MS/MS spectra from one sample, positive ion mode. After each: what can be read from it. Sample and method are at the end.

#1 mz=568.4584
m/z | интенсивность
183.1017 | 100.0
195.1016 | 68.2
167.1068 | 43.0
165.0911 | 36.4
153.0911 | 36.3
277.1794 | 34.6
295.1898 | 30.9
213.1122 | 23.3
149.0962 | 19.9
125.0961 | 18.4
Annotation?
C33H62NO6+; most likely C33H58O6 as [M+NH4]+. No structure assigned. Eluted at 370 s.
Peak assignments: 153.0911 C9H13O2+; 165.0911 C10H13O2+; 167.1068 C10H15O2+; 183.1017 C10H15O3+; 195.1016 C11H15O3+; 213.1122 C11H17O4+; 277.1794 C17H25O3+; 295.1898 C17H27O4+

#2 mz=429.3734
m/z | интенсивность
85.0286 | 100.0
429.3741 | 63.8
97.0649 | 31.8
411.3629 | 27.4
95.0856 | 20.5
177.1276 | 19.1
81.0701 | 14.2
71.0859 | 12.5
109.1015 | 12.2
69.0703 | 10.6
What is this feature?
Composition C29H49O2+; not identified further. Likely class: Steroids and steroid derivatives. Eluted at 372 s.
Peak assignments: 69.0703 C5H9+; 71.0859 C5H11+; 81.0701 C6H9+; 85.0286 C4H5O2+; 95.0856 C7H11+; 97.0649 C6H9O+; 109.1015 C8H13+; 177.1276 C12H17O+; 411.3629 C29H47O+ loss of H2O; 429.3741 precursor

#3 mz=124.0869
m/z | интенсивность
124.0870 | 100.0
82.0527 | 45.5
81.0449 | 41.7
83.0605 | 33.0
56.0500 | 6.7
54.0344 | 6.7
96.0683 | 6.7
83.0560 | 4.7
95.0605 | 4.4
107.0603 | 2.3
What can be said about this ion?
Composition C6H10N3+; not identified further. Eluted at 375 s.
Peak assignments: 54.0344 C3H4N+ loss of C3H6N2; 56.0500 C3H6N+ loss of C3H4N2; 81.0449 C4H5N2+ loss of C2H5N; 83.0605 C4H7N2+ loss of C2H3N; 95.0605 C5H7N2+ loss of CH3N; 107.0603 C6H7N2+ loss of NH3; 124.0870 precursor

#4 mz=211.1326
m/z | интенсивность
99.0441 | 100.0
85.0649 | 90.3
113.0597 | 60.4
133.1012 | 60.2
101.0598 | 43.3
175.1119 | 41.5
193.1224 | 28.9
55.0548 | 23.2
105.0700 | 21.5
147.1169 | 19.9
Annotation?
Composition C12H19O3+; not identified further. Eluted at 376 s.
Peak assignments: 55.0548 C4H7+ loss of C8H12O3; 85.0649 C5H9O+ loss of C7H10O2; 99.0441 C5H7O2+ loss of C7H12O; 101.0598 C5H9O2+ loss of C7H10O; 105.0700 C8H9+ loss of C4H10O3; 113.0597 C6H9O2+ loss of C6H10O; 147.1169 C11H15+ loss of CH2O2 + H2O; 175.1119 C12H15O+ loss of 2 H2O; 193.1224 C12H17O2+ loss of H2O

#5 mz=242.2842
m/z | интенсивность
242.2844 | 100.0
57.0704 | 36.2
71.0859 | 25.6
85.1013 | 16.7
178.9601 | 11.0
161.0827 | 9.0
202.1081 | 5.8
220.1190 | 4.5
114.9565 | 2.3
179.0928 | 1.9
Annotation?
Composition C16H36N+; not identified further. Likely class: Organonitrogen compounds. Eluted at 379 s.
Peak assignments: 57.0704 C4H9+ loss of C12H27N; 71.0859 C5H11+ loss of C11H25N; 85.1013 C6H13+ loss of C10H23N; 242.2844 precursor

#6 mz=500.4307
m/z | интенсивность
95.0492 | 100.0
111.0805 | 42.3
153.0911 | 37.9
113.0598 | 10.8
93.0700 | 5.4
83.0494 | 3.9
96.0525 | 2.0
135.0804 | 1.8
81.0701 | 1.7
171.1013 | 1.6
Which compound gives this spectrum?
The ion is best explained as C29H58NO5+. Eluted at 380 s.
Peak assignments: 93.0700 C7H9+; 95.0492 C6H7O+; 111.0805 C7H11O+; 113.0598 C6H9O2+; 153.0911 C9H13O2+

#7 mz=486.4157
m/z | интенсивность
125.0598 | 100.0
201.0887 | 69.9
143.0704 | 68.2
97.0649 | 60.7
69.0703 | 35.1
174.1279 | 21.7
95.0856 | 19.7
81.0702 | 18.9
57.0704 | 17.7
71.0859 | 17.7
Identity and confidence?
Composition C28H56NO5+; not identified further. Eluted at 382 s.
Peak assignments: 57.0704 C4H9+; 69.0703 C5H9+; 71.0859 C5H11+; 81.0702 C6H9+; 95.0856 C7H11+; 97.0649 C6H9O+; 125.0598 C7H9O2+; 143.0704 C7H11O3+; 174.1279 C12H16N+

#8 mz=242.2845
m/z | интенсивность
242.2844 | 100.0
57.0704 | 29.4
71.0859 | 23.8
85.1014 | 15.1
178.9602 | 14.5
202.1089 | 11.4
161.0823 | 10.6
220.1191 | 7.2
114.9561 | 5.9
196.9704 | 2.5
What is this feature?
Composition C16H36N+; not identified further. Likely class: Organonitrogen compounds. Eluted at 390 s.
Peak assignments: 57.0704 C4H9+ loss of C12H27N; 71.0859 C5H11+ loss of C11H25N; 85.1014 C6H13+ loss of C10H23N; 242.2844 precursor

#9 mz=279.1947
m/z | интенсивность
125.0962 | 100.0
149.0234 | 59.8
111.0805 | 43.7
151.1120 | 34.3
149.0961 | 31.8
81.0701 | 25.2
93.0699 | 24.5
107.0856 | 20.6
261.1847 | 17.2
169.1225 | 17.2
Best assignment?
Composition C17H27O3+; not identified further. Eluted at 393 s.
Peak assignments: 81.0701 C6H9+ loss of C11H18O3; 93.0699 C7H9+ loss of C10H18O3; 107.0856 C8H11+ loss of C9H16O3; 111.0805 C7H11O+ loss of C10H16O2; 151.1120 C10H15O+ loss of C7H12O2; 169.1225 C10H17O2+ loss of C7H10O; 261.1847 C17H25O2+ loss of H2O

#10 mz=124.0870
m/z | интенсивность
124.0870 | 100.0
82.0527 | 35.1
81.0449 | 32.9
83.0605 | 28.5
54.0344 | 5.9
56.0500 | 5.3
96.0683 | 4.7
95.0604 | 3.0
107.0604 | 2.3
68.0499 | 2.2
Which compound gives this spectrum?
Composition C6H10N3+; not identified further. Eluted at 396 s.
Peak assignments: 54.0344 C3H4N+ loss of C3H6N2; 56.0500 C3H6N+ loss of C3H4N2; 68.0499 C4H6N+ loss of C2H4N2; 81.0449 C4H5N2+ loss of C2H5N; 83.0605 C4H7N2+ loss of C2H3N; 95.0604 C5H7N2+ loss of CH3N; 107.0604 C6H7N2+ loss of NH3; 124.0870 precursor

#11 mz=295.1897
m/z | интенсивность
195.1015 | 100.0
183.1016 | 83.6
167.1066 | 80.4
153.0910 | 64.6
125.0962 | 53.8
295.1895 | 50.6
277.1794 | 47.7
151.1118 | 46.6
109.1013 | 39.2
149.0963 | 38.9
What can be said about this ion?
Composition C17H27O4+; not identified further. Eluted at 396 s.
Peak assignments: 109.1013 C8H13+ loss of C9H14O4; 151.1118 C10H15O+ loss of C7H12O3; 153.0910 C9H13O2+ loss of C8H14O2; 167.1066 C10H15O2+ loss of C7H12O2; 183.1016 C10H15O3+ loss of C7H12O; 195.1015 C11H15O3+ loss of C6H12O; 277.1794 C17H25O3+ loss of H2O; 295.1895 precursor

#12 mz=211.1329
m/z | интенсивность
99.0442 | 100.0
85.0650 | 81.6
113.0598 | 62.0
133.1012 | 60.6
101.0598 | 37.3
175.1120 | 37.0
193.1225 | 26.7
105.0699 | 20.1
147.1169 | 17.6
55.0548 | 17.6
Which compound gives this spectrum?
Composition C12H19O3+; not identified further. Eluted at 399 s.
Peak assignments: 55.0548 C4H7+ loss of C8H12O3; 85.0650 C5H9O+ loss of C7H10O2; 99.0442 C5H7O2+ loss of C7H12O; 101.0598 C5H9O2+ loss of C7H10O; 105.0699 C8H9+ loss of C4H10O3; 113.0598 C6H9O2+ loss of C6H10O; 147.1169 C11H15+ loss of CH2O2 + H2O; 175.1120 C12H15O+ loss of 2 H2O; 193.1225 C12H17O2+ loss of H2O

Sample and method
Organism: Homo sapiens
Acquired on: Q Exactive
Sample: method: C18 positive ESI, Q Exactive; clinical group: healthy; material: vagina; extract: ethanol-water (9:1)
Study: Amerindians UrbanizationGradient
